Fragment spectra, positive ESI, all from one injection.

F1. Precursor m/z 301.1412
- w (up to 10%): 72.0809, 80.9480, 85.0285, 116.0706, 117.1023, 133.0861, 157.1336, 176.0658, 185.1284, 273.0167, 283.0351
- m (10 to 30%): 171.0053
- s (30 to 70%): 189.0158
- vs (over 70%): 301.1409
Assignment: Likely formula C16H22O4 ([M+Na]+, ion C16H22NaO4+). Class: Benzene and substituted derivatives. Energy setting: 20.
Ranked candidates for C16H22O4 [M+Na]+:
  MEHP, CCCCC(CC)COC(=O)c1ccccc1C(=O)O (22%)
  Octyl hydrogen phthalate, CCCCCCCCOC(=O)c1ccccc1C(=O)O (17%)
  none of these (61%)

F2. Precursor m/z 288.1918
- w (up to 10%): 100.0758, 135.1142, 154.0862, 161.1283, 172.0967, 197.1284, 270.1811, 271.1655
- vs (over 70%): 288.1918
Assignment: Composition C13H26N3O4+; not identified further. Energy setting: 20.

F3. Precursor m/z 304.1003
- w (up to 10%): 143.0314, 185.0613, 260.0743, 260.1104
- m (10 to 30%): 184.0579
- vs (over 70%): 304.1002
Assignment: Composition C10H19NNaO8+; not identified further. Energy setting: 10.

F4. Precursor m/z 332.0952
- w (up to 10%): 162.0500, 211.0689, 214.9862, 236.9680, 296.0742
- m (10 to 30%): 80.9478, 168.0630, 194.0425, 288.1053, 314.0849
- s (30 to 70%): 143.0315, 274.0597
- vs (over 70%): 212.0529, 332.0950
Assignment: Likely formula C11H19NO9 ([M+Na]+, ion C11H19NNaO9+). Class: Organooxygen compounds. Energy setting: 20.

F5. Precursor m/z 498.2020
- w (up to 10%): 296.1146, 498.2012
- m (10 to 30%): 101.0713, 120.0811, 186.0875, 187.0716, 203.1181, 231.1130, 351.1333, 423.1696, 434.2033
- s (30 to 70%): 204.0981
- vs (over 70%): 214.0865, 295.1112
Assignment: Likely formula C21H31N5O7S ([M+H]+, ion C21H32N5O7S+). Class: Polypeptides. Energy setting: 25.
Ranked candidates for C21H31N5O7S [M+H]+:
  CS(=O)CCC(NC(=O)C(N)Cc1ccccc1)C(=O)NC(CCC(N)=O)C(=O)NCC(=O)O (in silico) (10%)
  none of these (90%)

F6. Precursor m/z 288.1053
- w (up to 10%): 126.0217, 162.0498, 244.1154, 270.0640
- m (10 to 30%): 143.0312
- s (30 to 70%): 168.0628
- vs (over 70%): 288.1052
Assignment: Likely formula C10H19NO7 ([M+Na]+, ion C10H19NNaO7+). Class: Organooxygen compounds. Energy setting: 10.
Ranked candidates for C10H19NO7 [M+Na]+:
  CCC(NC(C=O)C(O)C(O)C(O)CO)C(=O)O (12%)
  none of these (88%)

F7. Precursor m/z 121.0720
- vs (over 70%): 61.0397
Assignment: Composition C2H9N4O2+; not identified further. Energy setting: 10.

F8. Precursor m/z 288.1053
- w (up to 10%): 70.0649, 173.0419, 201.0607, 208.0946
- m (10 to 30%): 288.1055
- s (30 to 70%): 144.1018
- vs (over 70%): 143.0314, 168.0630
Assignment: Likely formula C10H19NO7 ([M+Na]+, ion C10H19NNaO7+). Class: Organooxygen compounds. Energy setting: 30.
Ranked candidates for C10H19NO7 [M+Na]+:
  CCC(NC(C=O)C(O)C(O)C(O)CO)C(=O)O (11%)
  none of these (89%)

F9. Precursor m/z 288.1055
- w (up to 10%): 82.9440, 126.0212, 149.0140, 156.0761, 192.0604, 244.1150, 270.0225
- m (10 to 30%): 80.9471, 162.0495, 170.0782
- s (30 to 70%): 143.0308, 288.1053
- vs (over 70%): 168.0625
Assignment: Likely formula C10H19NO7 ([M+Na]+, ion C10H19NNaO7+). Class: Organooxygen compounds. Energy setting: 20.
Ranked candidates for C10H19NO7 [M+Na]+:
  CCC(NC(C=O)C(O)C(O)C(O)CO)C(=O)O (11%)
  none of these (89%)

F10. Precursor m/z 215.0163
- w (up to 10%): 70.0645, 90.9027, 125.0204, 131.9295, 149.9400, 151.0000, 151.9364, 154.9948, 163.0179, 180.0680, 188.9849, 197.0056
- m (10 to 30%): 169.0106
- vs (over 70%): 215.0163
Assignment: Composition C6H8NaO7+; not identified further. Energy setting: 30.
Ranked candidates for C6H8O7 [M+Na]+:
  Citric acid, O=C(O)CC(O)(CC(=O)O)C(=O)O (16%)
  none of these (84%)

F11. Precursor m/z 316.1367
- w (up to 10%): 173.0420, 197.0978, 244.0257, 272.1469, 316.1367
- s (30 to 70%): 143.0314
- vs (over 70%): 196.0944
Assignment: Likely formula C12H23NO7 ([M+Na]+, ion C12H23NNaO7+). Class: Carboxylic acids and derivatives. Energy setting: 25.
Ranked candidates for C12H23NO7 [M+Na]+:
  CCC(C)C(NC(C=O)C(O)C(O)C(O)CO)C(=O)O (in silico) (13%)
  CC(C)CC(NC(C=O)C(O)C(O)C(O)CO)C(=O)O (13%)
  CC(C)CC(NC1OC(CO)C(O)C(O)C1O)C(=O)O (3%)
  none of these (71%)

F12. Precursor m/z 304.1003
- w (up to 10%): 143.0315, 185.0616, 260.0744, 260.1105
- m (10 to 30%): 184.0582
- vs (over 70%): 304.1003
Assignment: Composition C10H19NNaO8+; not identified further. Energy setting: 10.

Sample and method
Source given for the study: Homo sapiens
Study: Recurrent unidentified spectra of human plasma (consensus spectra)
